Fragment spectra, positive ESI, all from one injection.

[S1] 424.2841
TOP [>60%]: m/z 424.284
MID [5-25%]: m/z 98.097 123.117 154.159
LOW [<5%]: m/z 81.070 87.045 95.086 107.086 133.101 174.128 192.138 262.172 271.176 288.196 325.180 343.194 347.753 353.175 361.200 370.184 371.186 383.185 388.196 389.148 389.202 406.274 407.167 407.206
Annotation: Fragments: 288.196 C18H26NO2+, 154.159 C10H20N+, 123.117 C9H15+, 98.097 C6H12N+. Tentative composition C27H38NO3+. Estimated probability 0.86. RT = 7.5 min

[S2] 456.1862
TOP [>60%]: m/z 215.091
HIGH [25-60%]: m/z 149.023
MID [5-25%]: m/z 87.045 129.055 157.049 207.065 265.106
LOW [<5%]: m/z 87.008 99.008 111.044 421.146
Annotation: Fragment formulas: 215.091 C10H15O5+, 207.065 C11H11O4+, 149.023 C8H5O3+. Composition C21H30NO10+; not identified further. Estimated probability 0.97. RT = 7.6 min

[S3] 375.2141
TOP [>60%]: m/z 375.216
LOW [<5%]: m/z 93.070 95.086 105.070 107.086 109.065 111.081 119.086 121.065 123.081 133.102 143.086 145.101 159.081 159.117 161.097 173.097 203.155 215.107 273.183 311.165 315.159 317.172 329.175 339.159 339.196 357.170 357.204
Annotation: Assigned ions: 357.204 C20H30NaO4+, 173.097 C12H13O+, 145.101 C11H13+, 107.086 C8H11+, 95.086 C7H11+, 93.070 C7H9+. C20H32NaO5+; most likely C20H32O5 as [M+Na]+. No structure assigned. Estimated probability 1.00. RT = 7.6 min.
Chance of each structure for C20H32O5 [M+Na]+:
- Thromboxane A2, CCCCCC(O)C=CC1OC2CC(O2)C1CC=CCCCC(=O)O 0.17
- not listed 0.83

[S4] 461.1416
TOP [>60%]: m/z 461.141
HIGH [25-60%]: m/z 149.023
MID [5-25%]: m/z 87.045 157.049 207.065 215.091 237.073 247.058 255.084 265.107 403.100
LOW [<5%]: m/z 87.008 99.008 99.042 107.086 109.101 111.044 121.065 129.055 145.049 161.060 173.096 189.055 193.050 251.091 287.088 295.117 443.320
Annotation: Main product ions: 247.058 C11H12NaO5+, 215.091 C10H15O5+, 207.065 C11H11O4+, 149.023 C8H5O3+. C21H26NaO10+; most likely C21H26O10 as [M+Na]+. No structure assigned. Estimated probability 0.93. RT = 7.7 min

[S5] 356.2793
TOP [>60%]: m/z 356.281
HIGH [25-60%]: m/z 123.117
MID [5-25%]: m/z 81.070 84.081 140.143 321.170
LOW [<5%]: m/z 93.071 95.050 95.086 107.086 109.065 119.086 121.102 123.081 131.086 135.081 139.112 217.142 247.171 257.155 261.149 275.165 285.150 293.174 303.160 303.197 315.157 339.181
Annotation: Fragments: 140.143 C9H18N+, 123.117 C9H15+, 81.070 C6H9+. C20H38NO4+; most likely C20H37NO4 as [M+H]+. No structure assigned. Likely class: Fatty Acyls. Estimated probability 0.97. RT = 7.7 min

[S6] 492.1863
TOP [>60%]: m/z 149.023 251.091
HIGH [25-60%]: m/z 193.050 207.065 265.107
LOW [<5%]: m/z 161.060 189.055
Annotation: Assigned ions: 251.091 C13H15O5+, 207.065 C11H11O4+, 193.050 C10H9O4+, 149.023 C8H5O3+. C24H30NO10+; most likely C24H26O10 as [M+NH4]+. No structure assigned. Estimated probability 0.98. RT = 7.7 min

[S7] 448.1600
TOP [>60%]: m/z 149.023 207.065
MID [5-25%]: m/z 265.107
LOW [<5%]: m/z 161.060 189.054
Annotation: Fragments: 265.107 C14H17O5+, 207.065 C11H11O4+, 149.023 C8H5O3+. C22H26NO9+; most likely C22H22O9 as [M+NH4]+. No structure assigned. Estimated probability 0.99. RT = 7.8 min

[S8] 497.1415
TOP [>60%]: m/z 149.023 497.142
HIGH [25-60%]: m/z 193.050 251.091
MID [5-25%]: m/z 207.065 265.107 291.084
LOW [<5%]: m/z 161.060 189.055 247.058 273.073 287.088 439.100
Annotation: Peaks explained: 193.050 C10H9O4+, 149.023 C8H5O3+. C24H26NaO10+; most likely C24H26O10 as [M+Na]+. No structure assigned. Estimated probability 0.99. RT = 7.8 min

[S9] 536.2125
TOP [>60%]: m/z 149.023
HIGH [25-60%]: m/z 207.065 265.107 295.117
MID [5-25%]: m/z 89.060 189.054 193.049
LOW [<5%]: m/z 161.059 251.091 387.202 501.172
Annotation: Fragment formulas: 265.107 C14H17O5+, 207.065 C11H11O4+, 193.049 C10H9O4+, 149.023 C8H5O3+. C26H34NO11+; most likely C26H30O11 as [M+NH4]+. No structure assigned. Estimated probability 0.99. RT = 7.8 min

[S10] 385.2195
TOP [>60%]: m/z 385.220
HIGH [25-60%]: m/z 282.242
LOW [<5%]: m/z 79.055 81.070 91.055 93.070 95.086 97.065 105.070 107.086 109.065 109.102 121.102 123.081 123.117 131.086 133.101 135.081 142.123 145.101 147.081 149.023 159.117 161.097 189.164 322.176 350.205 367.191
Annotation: Not annotated. RT = 7.9 min

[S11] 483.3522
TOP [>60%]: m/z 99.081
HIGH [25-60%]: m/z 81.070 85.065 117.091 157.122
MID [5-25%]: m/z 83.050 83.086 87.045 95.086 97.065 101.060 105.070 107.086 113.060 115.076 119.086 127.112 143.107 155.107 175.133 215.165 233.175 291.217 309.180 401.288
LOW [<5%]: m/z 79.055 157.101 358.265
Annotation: Assigned ions: 117.091 C6H13O2+, 99.081 C6H11O+, 85.065 C5H9O+, 81.070 C6H9+. C24H51O9+; most likely C24H50O9 as [M+H]+. No structure assigned. Likely class: Organooxygen compounds. Estimated probability 0.92. RT = 7.9 min.
Chance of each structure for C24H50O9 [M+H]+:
- PPG (8), CC(O)COC(C)COC(C)COC(C)COC(C)COC(C)COC(C)COC(C)CO 0.10
- OCCCOCCCOCCCOCCCOCCCOCCCOCCCOCCCO 0.04
- not listed 0.86

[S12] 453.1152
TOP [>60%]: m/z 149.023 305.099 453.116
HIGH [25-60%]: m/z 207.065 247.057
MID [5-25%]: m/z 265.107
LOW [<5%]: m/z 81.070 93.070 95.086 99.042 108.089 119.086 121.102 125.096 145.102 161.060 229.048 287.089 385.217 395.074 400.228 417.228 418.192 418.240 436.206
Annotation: Peaks explained: 247.057 C11H12NaO5+, 207.065 C11H11O4+, 149.023 C8H5O3+. C22H22NaO9+; most likely C22H22O9 as [M+Na]+. No structure assigned. Estimated probability 0.99. RT = 7.9 min

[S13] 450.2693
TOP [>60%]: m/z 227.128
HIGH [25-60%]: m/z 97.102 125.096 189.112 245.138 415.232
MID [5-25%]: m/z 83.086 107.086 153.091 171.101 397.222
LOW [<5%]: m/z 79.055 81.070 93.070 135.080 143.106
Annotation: Assigned ions: 415.232 C21H35O8+, 227.128 C12H19O4+. Tentative composition C21H40NO9+. RT = 7.9 min

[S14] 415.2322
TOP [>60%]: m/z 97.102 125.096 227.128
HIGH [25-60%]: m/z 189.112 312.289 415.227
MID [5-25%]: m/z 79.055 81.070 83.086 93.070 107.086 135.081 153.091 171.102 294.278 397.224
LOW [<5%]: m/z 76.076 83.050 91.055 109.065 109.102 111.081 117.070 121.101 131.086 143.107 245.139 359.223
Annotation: Composition C21H35O8+; not identified further. Estimated probability 0.94. May be an in-source fragment of S13. RT = 7.9 min

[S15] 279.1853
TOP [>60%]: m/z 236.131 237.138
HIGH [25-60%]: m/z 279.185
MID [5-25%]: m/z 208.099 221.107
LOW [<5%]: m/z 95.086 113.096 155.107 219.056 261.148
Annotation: Fragment formulas: 237.138 C16H17N2+, 221.107 C15H13N2+. C19H23N2+; most likely C19H22N2 as [M+H]+. No structure assigned. Estimated probability 0.90. RT = 8.0 min.
Chance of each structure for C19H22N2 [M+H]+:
- CCN(c1ccc(-c2cc3ccccc3[nH]2)cc1)C(C)C (in silico) 0.10
- not listed 0.90

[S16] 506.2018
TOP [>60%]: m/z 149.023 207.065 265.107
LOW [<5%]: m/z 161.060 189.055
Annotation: Assigned ions: 265.107 C14H17O5+, 207.065 C11H11O4+, 149.023 C8H5O3+. C25H32NO10+; most likely C25H28O10 as [M+NH4]+. No structure assigned. Likely class: Carboxylic acids and derivatives. Estimated probability 0.96. RT = 8.2 min.
Chance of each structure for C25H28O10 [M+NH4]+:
- CC(O)COC(=O)c1ccc(C(=O)OCC(C)OC(=O)c2ccc(C(=O)OCC(C)O)cc2)cc1 0.06
- CC(O)COC(=O)c1ccccc1C(=O)OCC(C)OC(=O)c1ccccc1C(=O)OCC(C)O (in silico) 0.04
- not listed 0.90

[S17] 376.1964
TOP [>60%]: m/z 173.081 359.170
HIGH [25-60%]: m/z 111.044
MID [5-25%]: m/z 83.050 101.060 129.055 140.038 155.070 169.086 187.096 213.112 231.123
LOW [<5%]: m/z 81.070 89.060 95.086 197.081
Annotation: Fragments: 359.170 C17H27O8+, 231.123 C11H19O5+, 173.081 C8H13O4+, 169.086 C9H13O3+, 155.070 C8H11O3+, 111.044 C6H7O2+. C17H30NO8+; most likely C17H26O8 as [M+NH4]+. No structure assigned. Estimated probability 0.99. RT = 8.2 min

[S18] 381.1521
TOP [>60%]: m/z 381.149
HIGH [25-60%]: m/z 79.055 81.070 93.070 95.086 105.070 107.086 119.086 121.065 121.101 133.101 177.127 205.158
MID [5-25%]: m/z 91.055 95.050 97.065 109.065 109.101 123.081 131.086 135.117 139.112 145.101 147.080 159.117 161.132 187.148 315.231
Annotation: C17H26NaO8+; most likely C17H26O8 as [M+Na]+. No structure assigned. Another ion of the same compound would help confirm this. Estimated probability 0.91. RT = 8.2 min

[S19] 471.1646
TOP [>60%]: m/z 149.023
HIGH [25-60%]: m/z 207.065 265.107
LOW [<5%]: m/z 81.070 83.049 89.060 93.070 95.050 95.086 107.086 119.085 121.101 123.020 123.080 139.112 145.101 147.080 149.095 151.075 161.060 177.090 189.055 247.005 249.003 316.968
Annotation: Not annotated. RT = 8.2 min

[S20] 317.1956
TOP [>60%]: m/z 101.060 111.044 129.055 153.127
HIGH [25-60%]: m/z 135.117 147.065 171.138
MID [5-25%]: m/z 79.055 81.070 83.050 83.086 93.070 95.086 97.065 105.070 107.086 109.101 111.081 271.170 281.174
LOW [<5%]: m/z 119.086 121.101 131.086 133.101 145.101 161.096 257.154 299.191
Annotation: Assigned ions: 153.127 C10H17O+, 129.055 C6H9O3+, 111.044 C6H7O2+, 101.060 C5H9O2+. C16H29O6+; most likely C16H28O6 as [M+H]+. No structure assigned. Estimated probability 0.95. RT = 8.4 min

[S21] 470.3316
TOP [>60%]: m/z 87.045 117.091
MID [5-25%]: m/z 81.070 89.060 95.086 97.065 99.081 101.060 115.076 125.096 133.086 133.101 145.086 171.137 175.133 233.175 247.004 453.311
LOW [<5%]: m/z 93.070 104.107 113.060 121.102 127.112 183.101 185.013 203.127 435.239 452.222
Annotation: C22H48NO9+; most likely C22H44O9 as [M+NH4]+. No structure assigned. Likely class: Organooxygen compounds. Estimated probability 0.91. RT = 8.4 min

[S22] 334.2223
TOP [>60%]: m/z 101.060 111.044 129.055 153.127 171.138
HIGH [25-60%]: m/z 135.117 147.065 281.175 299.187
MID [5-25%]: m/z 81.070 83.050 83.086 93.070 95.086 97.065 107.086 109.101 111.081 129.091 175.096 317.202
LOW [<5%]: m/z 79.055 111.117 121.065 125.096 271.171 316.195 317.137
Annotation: Peaks explained: 153.127 C10H17O+, 129.055 C6H9O3+, 111.044 C6H7O2+, 101.060 C5H9O2+. Composition C16H32NO6+; not identified further. Estimated probability 1.00. RT = 8.4 min

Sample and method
Source given for the study: environmental samples
Mass spectrometer: Q Exactive
Preparation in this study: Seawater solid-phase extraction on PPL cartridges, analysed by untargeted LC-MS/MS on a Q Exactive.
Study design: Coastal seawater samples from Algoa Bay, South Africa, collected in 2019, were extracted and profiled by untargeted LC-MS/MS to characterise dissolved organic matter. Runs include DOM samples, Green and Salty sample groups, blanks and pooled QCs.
Material: coastal sea water DOM
Extract: PPL solid-phase extraction
Dataset: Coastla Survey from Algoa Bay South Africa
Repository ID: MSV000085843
